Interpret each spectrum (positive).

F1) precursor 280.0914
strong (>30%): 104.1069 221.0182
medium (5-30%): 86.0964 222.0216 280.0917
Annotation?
Best structure, with high confidence: Glycero-3-phosphocholine, C[N+](C)(C)CCOP(=O)([O-])OCC(O)CO (C8H20NO6P, [M+Na]+). Likely class: Glycerophospholipids. Eluted at 56 s.
Chance of each structure for C8H20NO6P [M+Na]+: 0.98 Glycero-3-phosphocholine, C[N+](C)(C)CCOP(=O)([O-])OCC(O)CO | 0.02 other

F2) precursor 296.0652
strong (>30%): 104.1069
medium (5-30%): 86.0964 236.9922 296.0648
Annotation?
Best structure, with high confidence: Glycero-3-phosphocholine, C[N+](C)(C)CCOP(=O)([O-])OCC(O)CO (C8H20NO6P, [M+K]+). Likely class: Glycerophospholipids. Eluted at 56 s.
Chance of each structure for C8H20NO6P [M+K]+: 0.95 Glycero-3-phosphocholine, C[N+](C)(C)CCOP(=O)([O-])OCC(O)CO | 0.05 other

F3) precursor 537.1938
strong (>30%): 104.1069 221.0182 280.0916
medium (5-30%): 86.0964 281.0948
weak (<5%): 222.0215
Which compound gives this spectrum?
The ion is C16H40N2NaO12P2+. Likely class: Glycerophospholipids. Eluted at 56 s.

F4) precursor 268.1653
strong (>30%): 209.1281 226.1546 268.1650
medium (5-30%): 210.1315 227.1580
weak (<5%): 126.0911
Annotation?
Ion C13H22N3O3+, likely [M+H]+ of C13H21N3O3; structure open. Likely class: Carboxylic acids and derivatives. Eluted at 59 s.
Chance of each structure for C13H21N3O3 [M+H]+: 0.21 CC(=O)NCCCCC1NC(=O)C2CCCN2C1=O (in silico) | 0.79 other

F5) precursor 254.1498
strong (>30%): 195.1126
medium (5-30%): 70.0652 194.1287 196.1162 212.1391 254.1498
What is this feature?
Ion C12H20N3O3+, likely [M+H]+ of C12H19N3O3; structure open. Likely class: Carboxylic acids and derivatives. Eluted at 59 s.
Chance of each structure for C12H19N3O3 [M+H]+: 0.22 CC(=O)NCCCC1NC(=O)C2CCCN2C1=O (in silico) | 0.78 other

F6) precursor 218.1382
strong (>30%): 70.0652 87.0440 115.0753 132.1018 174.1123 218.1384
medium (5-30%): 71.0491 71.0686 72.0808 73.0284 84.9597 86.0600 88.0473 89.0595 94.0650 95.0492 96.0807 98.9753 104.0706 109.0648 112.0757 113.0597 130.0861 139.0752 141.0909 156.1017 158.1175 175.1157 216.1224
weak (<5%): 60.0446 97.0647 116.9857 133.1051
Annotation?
The ion is C10H20NO4+. Eluted at 70 s.

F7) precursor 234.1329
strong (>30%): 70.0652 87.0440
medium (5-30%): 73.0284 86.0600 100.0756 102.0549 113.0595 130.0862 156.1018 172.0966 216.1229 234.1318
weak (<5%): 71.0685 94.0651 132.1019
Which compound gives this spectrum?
Ion C10H20NO5+, likely [M+H]+ of C10H19NO5; structure open. Eluted at 73 s.

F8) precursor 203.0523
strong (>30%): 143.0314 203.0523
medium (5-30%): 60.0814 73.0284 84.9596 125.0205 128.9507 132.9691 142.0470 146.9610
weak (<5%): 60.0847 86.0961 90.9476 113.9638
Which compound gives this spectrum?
The ion is C6H12NaO6+. Eluted at 81 s.

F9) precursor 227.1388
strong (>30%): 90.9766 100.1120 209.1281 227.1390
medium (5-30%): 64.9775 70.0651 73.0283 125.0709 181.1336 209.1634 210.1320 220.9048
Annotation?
Ion C11H19N2O3+, likely [M+H]+ of C11H18N2O3; structure open. Eluted at 87 s.

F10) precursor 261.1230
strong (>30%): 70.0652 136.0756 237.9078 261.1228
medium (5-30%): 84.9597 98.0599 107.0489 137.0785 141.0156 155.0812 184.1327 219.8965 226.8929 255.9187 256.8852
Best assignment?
cyclo(tyrosyl-prolyl), O=C1NC(Cc2ccc(O)cc2)C(=O)N2CCCC12 or a close isomer (C14H16N2O3, [M+H]+). Likely class: Carboxylic acids and derivatives. Eluted at 92 s.
Chance of each structure for C14H16N2O3 [M+H]+: 0.91 cyclo(tyrosyl-prolyl), O=C1NC(Cc2ccc(O)cc2)C(=O)N2CCCC12 | 0.09 other

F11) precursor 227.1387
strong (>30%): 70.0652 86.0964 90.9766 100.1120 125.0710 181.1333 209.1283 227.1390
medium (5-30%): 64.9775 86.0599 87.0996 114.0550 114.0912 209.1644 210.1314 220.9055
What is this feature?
Ion C11H19N2O3+, likely [M+H]+ of C11H18N2O3; structure open. Likely class: Carboxylic acids and derivatives. Eluted at 107 s.

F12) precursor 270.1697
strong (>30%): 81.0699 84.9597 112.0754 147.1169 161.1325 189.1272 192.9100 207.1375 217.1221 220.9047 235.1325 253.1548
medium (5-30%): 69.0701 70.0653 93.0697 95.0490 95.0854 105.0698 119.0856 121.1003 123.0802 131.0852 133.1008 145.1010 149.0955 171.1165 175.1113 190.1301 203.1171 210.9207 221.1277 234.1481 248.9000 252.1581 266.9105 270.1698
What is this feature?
The ion is C14H24NO4+. Eluted at 107 s.

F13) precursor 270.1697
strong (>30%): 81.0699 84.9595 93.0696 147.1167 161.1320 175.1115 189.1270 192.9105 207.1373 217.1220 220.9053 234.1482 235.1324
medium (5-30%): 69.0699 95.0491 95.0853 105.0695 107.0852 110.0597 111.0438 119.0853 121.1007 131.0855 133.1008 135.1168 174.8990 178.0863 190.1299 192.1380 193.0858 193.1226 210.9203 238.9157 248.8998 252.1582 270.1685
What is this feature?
The ion is C14H24NO4+. Eluted at 151 s.

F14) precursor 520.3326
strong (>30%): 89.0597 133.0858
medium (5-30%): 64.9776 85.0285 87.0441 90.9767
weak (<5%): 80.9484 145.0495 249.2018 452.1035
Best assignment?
Best structure, with high confidence: undecaethylene glycol, OCCOCCOCCOCCOCCOCCOCCOCCOCCOCCOCCO (C22H46O12, [M+NH4]+). Likely class: Organooxygen compounds. Eluted at 155 s.
Chance of each structure for C22H46O12 [M+NH4]+: 0.92 undecaethylene glycol, OCCOCCOCCOCCOCCOCCOCCOCCOCCOCCOCCO | 0.08 other

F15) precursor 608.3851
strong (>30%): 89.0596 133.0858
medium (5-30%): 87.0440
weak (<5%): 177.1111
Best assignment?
Best structure, with high confidence: HO-PEG13-OH, OCCOCCOCCOCCOCCOCCOCCOCCOCCOCCOCCOCCOCCO (C26H54O14, [M+NH4]+). Likely class: Organooxygen compounds. Eluted at 171 s.
Chance of each structure for C26H54O14 [M+NH4]+: 0.97 HO-PEG13-OH, OCCOCCOCCOCCOCCOCCOCCOCCOCCOCCOCCOCCOCCO | 0.03 other

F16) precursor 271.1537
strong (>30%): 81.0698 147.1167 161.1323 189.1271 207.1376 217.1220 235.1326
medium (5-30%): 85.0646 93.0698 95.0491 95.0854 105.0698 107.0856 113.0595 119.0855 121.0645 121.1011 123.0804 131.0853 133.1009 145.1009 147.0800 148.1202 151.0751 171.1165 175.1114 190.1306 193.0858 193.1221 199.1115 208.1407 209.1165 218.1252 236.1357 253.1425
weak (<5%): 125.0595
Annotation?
Ion C14H23O5+, likely [M+H]+ of C14H22O5; structure open. Eluted at 181 s.

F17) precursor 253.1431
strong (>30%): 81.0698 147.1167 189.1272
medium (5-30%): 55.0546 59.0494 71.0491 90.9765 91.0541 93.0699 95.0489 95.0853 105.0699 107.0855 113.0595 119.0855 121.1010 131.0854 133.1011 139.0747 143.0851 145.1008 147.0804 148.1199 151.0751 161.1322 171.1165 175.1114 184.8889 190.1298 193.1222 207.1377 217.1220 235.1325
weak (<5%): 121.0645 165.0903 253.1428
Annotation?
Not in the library, but it fragments like 3-methylidene-4-[(E)-3-methyl-4-(4-methyl-5-oxooxolan-2-yl)but-2-enyl]oxolan-2-one (C=C1C(=O)OCC1CC=C(C)CC1CC(C)C(=O)O1) offset by -12.0000 = -C. 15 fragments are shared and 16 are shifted. Likely C14H20O4, observed as [M+H]+. The scaffold is a hypothesis. Eluted at 181 s.

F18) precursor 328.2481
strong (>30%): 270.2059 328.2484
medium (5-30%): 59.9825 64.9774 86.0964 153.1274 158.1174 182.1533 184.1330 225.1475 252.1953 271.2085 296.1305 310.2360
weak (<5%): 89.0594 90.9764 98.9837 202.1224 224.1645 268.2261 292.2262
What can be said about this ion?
The ion is C18H34NO4+. Eluted at 193 s.

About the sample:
Organisms in the study include: Aspergillus, Cladosporium
Mass spectrometer: Q Exactive Plus
Preparation in this study: Fungal cultures extracted with chloroform:methanol; LC-MS/MS on a Q Exactive Plus.
Sample: method: Q Exactive Plus; extract: chloroform:methanol
Study: Molecular Networking of coculture Aspergillus spp. NCA257, NCA276 and Cladosporium sp. NCA273
